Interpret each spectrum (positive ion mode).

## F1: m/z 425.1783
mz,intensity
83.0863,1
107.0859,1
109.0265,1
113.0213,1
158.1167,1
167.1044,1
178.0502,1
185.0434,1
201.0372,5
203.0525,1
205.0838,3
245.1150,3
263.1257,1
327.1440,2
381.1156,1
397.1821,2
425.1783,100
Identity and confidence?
Likely formula C19H30O9 ([M+Na]+, ion C19H30NaO9+). CE 27.5.
Peak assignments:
  83.0863 = C6H11+
  107.0859 = C8H11+
  109.0265 = C4H6NaO2+
  113.0213 = C3H6NaO3+
  167.1044 = C8H16NaO2+
  201.0372 = C6H10NaO6+
  203.0525 = C6H12NaO6+
  205.0838 = C10H14NaO3+
  245.1150 = C13H18NaO3+
  263.1257 = C13H20NaO4+
  327.1440 = C16H23O7+ (C3H7NaO2 lost)
  381.1156 = C16H22NaO9+ (C3H8 lost)
  425.1783 = precursor

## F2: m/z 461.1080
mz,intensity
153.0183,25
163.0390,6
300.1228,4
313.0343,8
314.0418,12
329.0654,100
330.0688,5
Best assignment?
Composition C22H21O11+; not identified further. CE 27.5.
Peak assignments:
  153.0183 = C7H5O4+
  163.0390 = C9H7O3+
  313.0343 = C16H9O7+
  314.0418 = C16H10O7+•
  329.0654 = C17H13O7+

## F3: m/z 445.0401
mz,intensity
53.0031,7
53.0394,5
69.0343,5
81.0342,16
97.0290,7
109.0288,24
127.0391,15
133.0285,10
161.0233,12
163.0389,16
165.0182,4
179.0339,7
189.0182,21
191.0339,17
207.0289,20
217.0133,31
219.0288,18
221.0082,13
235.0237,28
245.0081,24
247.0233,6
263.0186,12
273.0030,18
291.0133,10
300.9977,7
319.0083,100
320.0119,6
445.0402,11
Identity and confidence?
Composition C20H13O12+; not identified further. CE 27.5.
Peak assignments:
  53.0031 = C3HO+
  53.0394 = C4H5+
  69.0343 = C4H5O+
  81.0342 = C5H5O+
  97.0290 = C5H5O2+
  109.0288 = C6H5O2+
  133.0285 = C8H5O2+
  161.0233 = C9H5O3+
  163.0389 = C9H7O3+
  165.0182 = C8H5O4+
  179.0339 = C9H7O4+
  191.0339 = C10H7O4+
  207.0289 = C10H7O5+
  219.0288 = C11H7O5+
  235.0237 = C11H7O6+
  247.0233 = C12H7O6+
  263.0186 = C12H7O7+
  291.0133 = C13H7O8+
  445.0402 = precursor

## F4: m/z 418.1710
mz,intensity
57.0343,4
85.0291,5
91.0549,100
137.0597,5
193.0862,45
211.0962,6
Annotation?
Likely formula C18H24O10 ([M+NH4]+, ion C18H28NO10+). Likely class: Organooxygen compounds. CE 27.5.
Peak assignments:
  57.0343 = C3H5O+
  85.0291 = C4H5O2+
  91.0549 = C7H7+
  137.0597 = C8H9O2+
  193.0862 = C11H13O3+
  211.0962 = C11H15O4+

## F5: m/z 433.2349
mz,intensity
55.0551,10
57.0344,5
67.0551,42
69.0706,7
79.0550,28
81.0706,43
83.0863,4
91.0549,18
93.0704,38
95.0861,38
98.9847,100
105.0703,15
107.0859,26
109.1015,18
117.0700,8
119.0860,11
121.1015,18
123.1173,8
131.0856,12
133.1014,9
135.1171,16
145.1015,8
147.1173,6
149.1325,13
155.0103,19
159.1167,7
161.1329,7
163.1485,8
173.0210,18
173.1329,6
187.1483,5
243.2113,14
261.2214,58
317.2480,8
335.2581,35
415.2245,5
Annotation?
Likely formula C21H37O7P ([M+H]+, ion C21H38O7P+). Likely class: Glycerophospholipids. CE 27.5.
Peak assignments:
  55.0551 = C4H7+
  57.0344 = C3H5O+
  67.0551 = C5H7+
  69.0706 = C5H9+
  79.0550 = C6H7+
  81.0706 = C6H9+
  83.0863 = C6H11+
  91.0549 = C7H7+
  93.0704 = C7H9+
  95.0861 = C7H11+
  98.9847 = H4O4P+
  105.0703 = C8H9+
  107.0859 = C8H11+
  109.1015 = C8H13+
  117.0700 = C9H9+
  119.0860 = C9H11+
  121.1015 = C9H13+
  123.1173 = C9H15+
  131.0856 = C10H11+
  133.1014 = C10H13+
  135.1171 = C10H15+
  145.1015 = C11H13+
  147.1173 = C11H15+
  149.1325 = C11H17+
  155.0103 = C3H8O5P+
  159.1167 = C12H15+
  161.1329 = C12H17+
  163.1485 = C12H19+
  173.0210 = C3H10O6P+
  173.1329 = C13H17+
  187.1483 = C14H19+
  243.2113 = C18H27+
  261.2214 = C18H29O+
  335.2581 = C21H35O3+ (H3PO4 lost)
  415.2245 = C21H36O6P+ (H2O lost)

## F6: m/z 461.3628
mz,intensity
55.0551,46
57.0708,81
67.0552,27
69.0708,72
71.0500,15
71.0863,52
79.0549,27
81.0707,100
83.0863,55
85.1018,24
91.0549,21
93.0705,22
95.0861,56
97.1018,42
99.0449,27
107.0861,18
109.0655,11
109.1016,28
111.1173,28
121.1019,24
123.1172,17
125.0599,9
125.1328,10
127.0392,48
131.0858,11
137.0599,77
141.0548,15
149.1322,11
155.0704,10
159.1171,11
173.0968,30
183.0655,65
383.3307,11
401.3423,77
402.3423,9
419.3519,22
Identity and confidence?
Composition C29H49O4+; not identified further. CE 27.5.
Peak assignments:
  55.0551 = C4H7+
  57.0708 = C4H9+
  67.0552 = C5H7+
  69.0708 = C5H9+
  71.0500 = C4H7O+
  71.0863 = C5H11+
  79.0549 = C6H7+
  81.0707 = C6H9+
  83.0863 = C6H11+
  85.1018 = C6H13+
  91.0549 = C7H7+
  93.0705 = C7H9+
  95.0861 = C7H11+
  97.1018 = C7H13+
  99.0449 = C5H7O2+
  107.0861 = C8H11+
  109.0655 = C7H9O+
  109.1016 = C8H13+
  111.1173 = C8H15+
  121.1019 = C9H13+
  123.1172 = C9H15+
  125.0599 = C7H9O2+
  125.1328 = C9H17+
  127.0392 = C6H7O3+
  131.0858 = C10H11+
  137.0599 = C8H9O2+
  141.0548 = C7H9O3+
  149.1322 = C11H17+
  155.0704 = C8H11O3+
  159.1171 = C12H15+
  173.0968 = C12H13O+
  183.0655 = C9H11O4+
  383.3307 = C27H43O+ (C2H6O3 lost)
  401.3423 = C27H45O2+ (C2H4O2 lost)
  419.3519 = C27H47O3+ (C2H2O lost)

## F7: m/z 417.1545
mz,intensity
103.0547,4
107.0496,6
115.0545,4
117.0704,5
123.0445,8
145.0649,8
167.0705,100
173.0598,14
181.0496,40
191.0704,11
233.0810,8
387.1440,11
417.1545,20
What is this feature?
Composition C22H25O8+; not identified further. CE 27.5.
Structure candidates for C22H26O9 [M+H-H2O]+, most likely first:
  34% Ciwujiatone, COc1cc(C(=O)C2COC(c3cc(OC)c(O)c(OC)c3)C2CO)cc(OC)c1O
  66% something else
Peak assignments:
  103.0547 = C8H7+
  107.0496 = C7H7O+
  115.0545 = C9H7+
  117.0704 = C9H9+
  123.0445 = C7H7O2+
  145.0649 = C10H9O+
  167.0705 = C9H11O3+
  173.0598 = C11H9O2+
  181.0496 = C9H9O4+
  191.0704 = C11H11O3+
  233.0810 = C13H13O4+
  387.1440 = C21H23O7+ (CH2O lost)
  417.1545 = precursor

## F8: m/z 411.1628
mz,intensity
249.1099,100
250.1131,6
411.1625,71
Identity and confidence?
Composition C18H28NaO9+; not identified further. CE 27.5.
Peak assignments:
  249.1099 = C12H18NaO4+
  411.1625 = precursor

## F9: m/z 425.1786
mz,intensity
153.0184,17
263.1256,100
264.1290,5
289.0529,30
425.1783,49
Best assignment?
Likely formula C19H30O9 ([M+Na]+, ion C19H30NaO9+). CE 27.5.
Peak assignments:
  153.0184 = C7H5O4+
  263.1256 = C13H20NaO4+
  289.0529 = C9H14NaO9+
  425.1783 = precursor

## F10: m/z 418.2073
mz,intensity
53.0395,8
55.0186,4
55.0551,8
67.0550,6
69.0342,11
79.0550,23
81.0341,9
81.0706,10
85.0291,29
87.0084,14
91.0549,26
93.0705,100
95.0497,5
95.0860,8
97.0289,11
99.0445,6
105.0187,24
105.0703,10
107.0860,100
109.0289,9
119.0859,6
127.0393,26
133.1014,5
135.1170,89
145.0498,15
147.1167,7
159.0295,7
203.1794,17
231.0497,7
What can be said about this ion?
Likely formula C19H28O9 ([M+NH4]+, ion C19H32NO9+). Likely class: Prenol lipids. CE 27.5.
Peak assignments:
  53.0395 = C4H5+
  55.0186 = C3H3O+
  55.0551 = C4H7+
  67.0550 = C5H7+
  69.0342 = C4H5O+
  79.0550 = C6H7+
  81.0341 = C5H5O+
  81.0706 = C6H9+
  85.0291 = C4H5O2+
  87.0084 = C3H3O3+
  91.0549 = C7H7+
  93.0705 = C7H9+
  95.0497 = C6H7O+
  95.0860 = C7H11+
  97.0289 = C5H5O2+
  99.0445 = C5H7O2+
  105.0187 = C3H5O4+
  105.0703 = C8H9+
  107.0860 = C8H11+
  109.0289 = C6H5O2+
  119.0859 = C9H11+
  127.0393 = C6H7O3+
  133.1014 = C10H13+
  135.1170 = C10H15+
  145.0498 = C6H9O4+
  147.1167 = C11H15+
  159.0295 = C6H7O5+
  203.1794 = C15H23+
  231.0497 = C9H11O7+

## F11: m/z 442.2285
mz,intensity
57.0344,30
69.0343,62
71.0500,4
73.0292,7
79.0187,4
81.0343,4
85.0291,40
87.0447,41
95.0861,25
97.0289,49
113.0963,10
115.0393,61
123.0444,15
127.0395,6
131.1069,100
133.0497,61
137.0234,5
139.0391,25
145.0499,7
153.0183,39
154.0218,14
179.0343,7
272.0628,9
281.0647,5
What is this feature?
Likely formula C18H32O11 ([M+NH4]+, ion C18H36NO11+). Likely class: Fatty Acyls. CE 27.5.
Peak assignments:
  57.0344 = C3H5O+
  69.0343 = C4H5O+
  71.0500 = C4H7O+
  73.0292 = C3H5O2+
  79.0187 = C5H3O+
  81.0343 = C5H5O+
  85.0291 = C4H5O2+
  87.0447 = C4H7O2+
  95.0861 = C7H11+
  97.0289 = C5H5O2+
  113.0963 = C7H13O+
  115.0393 = C5H7O3+
  123.0444 = C7H7O2+
  127.0395 = C6H7O3+
  131.1069 = C7H15O2+
  133.0497 = C5H9O4+
  137.0234 = C7H5O3+
  139.0391 = C7H7O3+
  145.0499 = C6H9O4+
  153.0183 = C7H5O4+
  179.0343 = C9H7O4+

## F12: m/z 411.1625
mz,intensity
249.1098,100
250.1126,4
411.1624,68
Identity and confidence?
Composition C18H28NaO9+; not identified further. CE 27.5.
Peak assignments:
  249.1098 = C12H18NaO4+
  411.1624 = precursor

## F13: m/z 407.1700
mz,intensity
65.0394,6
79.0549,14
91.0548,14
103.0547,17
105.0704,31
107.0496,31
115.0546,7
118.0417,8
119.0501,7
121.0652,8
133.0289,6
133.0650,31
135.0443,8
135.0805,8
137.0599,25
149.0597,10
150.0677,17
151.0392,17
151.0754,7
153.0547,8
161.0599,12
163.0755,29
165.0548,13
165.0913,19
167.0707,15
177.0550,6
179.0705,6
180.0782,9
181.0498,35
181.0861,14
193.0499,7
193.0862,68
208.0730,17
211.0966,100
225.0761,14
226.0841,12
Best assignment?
Likely formula C21H26O8 ([M+H]+, ion C21H27O8+). CE 27.5.
Peak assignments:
  65.0394 = C5H5+
  79.0549 = C6H7+
  91.0548 = C7H7+
  103.0547 = C8H7+
  105.0704 = C8H9+
  107.0496 = C7H7O+
  115.0546 = C9H7+
  119.0501 = C8H7O+
  121.0652 = C8H9O+
  133.0289 = C8H5O2+
  133.0650 = C9H9O+
  135.0443 = C8H7O2+
  135.0805 = C9H11O+
  137.0599 = C8H9O2+
  149.0597 = C9H9O2+
  150.0677 = C9H10O2+•
  151.0392 = C8H7O3+
  151.0754 = C9H11O2+
  153.0547 = C8H9O3+
  161.0599 = C10H9O2+
  163.0755 = C10H11O2+
  165.0548 = C9H9O3+
  165.0913 = C10H13O2+
  167.0707 = C9H11O3+
  177.0550 = C10H9O3+
  179.0705 = C10H11O3+
  181.0498 = C9H9O4+
  181.0861 = C10H13O3+
  193.0499 = C10H9O4+
  193.0862 = C11H13O3+
  208.0730 = C11H12O4+•
  211.0966 = C11H15O4+
  225.0761 = C11H13O5+
  226.0841 = C11H14O5+•

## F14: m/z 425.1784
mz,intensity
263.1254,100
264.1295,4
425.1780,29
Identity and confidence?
Likely formula C19H30O9 ([M+Na]+, ion C19H30NaO9+). CE 27.5.
Peak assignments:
  263.1254 = C13H20NaO4+
  425.1780 = precursor

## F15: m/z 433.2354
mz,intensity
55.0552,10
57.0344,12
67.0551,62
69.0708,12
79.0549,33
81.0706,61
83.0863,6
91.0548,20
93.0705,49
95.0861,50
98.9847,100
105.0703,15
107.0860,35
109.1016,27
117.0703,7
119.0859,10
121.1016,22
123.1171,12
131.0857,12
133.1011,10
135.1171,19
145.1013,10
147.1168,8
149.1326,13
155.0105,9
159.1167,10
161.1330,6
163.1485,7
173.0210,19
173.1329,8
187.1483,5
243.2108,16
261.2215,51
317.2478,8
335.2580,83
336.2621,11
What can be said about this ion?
Likely formula C21H37O7P ([M+H]+, ion C21H38O7P+). Likely class: Glycerophospholipids. CE 27.5.
Peak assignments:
  55.0552 = C4H7+
  57.0344 = C3H5O+
  67.0551 = C5H7+
  69.0708 = C5H9+
  79.0549 = C6H7+
  81.0706 = C6H9+
  83.0863 = C6H11+
  91.0548 = C7H7+
  93.0705 = C7H9+
  95.0861 = C7H11+
  98.9847 = H4O4P+
  105.0703 = C8H9+
  107.0860 = C8H11+
  109.1016 = C8H13+
  117.0703 = C9H9+
  119.0859 = C9H11+
  121.1016 = C9H13+
  123.1171 = C9H15+
  131.0857 = C10H11+
  133.1011 = C10H13+
  135.1171 = C10H15+
  145.1013 = C11H13+
  147.1168 = C11H15+
  149.1326 = C11H17+
  155.0105 = C3H8O5P+
  159.1167 = C12H15+
  161.1330 = C12H17+
  163.1485 = C12H19+
  173.0210 = C3H10O6P+
  173.1329 = C13H17+
  187.1483 = C14H19+
  243.2108 = C18H27+
  261.2215 = C18H29O+
  335.2580 = C21H35O3+ (H3PO4 lost)

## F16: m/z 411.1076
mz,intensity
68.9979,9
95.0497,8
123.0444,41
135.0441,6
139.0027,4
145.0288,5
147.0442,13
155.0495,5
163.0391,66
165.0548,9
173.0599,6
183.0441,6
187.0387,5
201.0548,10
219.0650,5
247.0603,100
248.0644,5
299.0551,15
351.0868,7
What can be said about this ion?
Composition C22H19O8+; not identified further. CE 27.5.
Peak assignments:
  68.9979 = C3HO2+
  95.0497 = C6H7O+
  123.0444 = C7H7O2+
  135.0441 = C8H7O2+
  145.0288 = C9H5O2+
  147.0442 = C9H7O2+
  155.0495 = C11H7O+
  163.0391 = C9H7O3+
  165.0548 = C9H9O3+
  173.0599 = C11H9O2+
  183.0441 = C12H7O2+
  187.0387 = C11H7O3+
  201.0548 = C12H9O3+
  219.0650 = C12H11O4+
  247.0603 = C13H11O5+
  299.0551 = C16H11O6+
  351.0868 = C20H15O6+ (C2H4O2 lost)

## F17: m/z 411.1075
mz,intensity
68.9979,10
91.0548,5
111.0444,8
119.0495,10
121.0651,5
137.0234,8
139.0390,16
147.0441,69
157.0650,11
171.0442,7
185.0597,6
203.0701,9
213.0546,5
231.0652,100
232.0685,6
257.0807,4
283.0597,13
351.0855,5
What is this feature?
Composition C22H19O8+; not identified further. CE 27.5.
Peak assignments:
  68.9979 = C3HO2+
  91.0548 = C7H7+
  111.0444 = C6H7O2+
  119.0495 = C8H7O+
  121.0651 = C8H9O+
  137.0234 = C7H5O3+
  139.0390 = C7H7O3+
  147.0441 = C9H7O2+
  157.0650 = C11H9O+
  171.0442 = C11H7O2+
  185.0597 = C12H9O2+
  203.0701 = C12H11O3+
  213.0546 = C13H9O3+
  231.0652 = C13H11O4+
  257.0807 = C15H13O4+
  283.0597 = C16H11O5+

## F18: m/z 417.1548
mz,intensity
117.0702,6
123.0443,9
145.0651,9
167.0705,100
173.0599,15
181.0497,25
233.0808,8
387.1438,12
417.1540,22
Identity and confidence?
Composition C22H25O8+; not identified further. Likely class: Furanoid lignans. CE 27.5.
Structure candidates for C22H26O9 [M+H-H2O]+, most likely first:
  34% Ciwujiatone, COc1cc(C(=O)C2COC(c3cc(OC)c(O)c(OC)c3)C2CO)cc(OC)c1O
  66% something else
Peak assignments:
  117.0702 = C9H9+
  123.0443 = C7H7O2+
  145.0651 = C10H9O+
  167.0705 = C9H11O3+
  173.0599 = C11H9O2+
  181.0497 = C9H9O4+
  233.0808 = C13H13O4+
  387.1438 = C21H23O7+ (CH2O lost)
  417.1540 = precursor

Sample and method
Organism listed for the study: Persicaria chinensis
Instrument: Q Exactive
Project: Reference metabolome of Persicaria chinensis, several tissues, redundant spectra removed
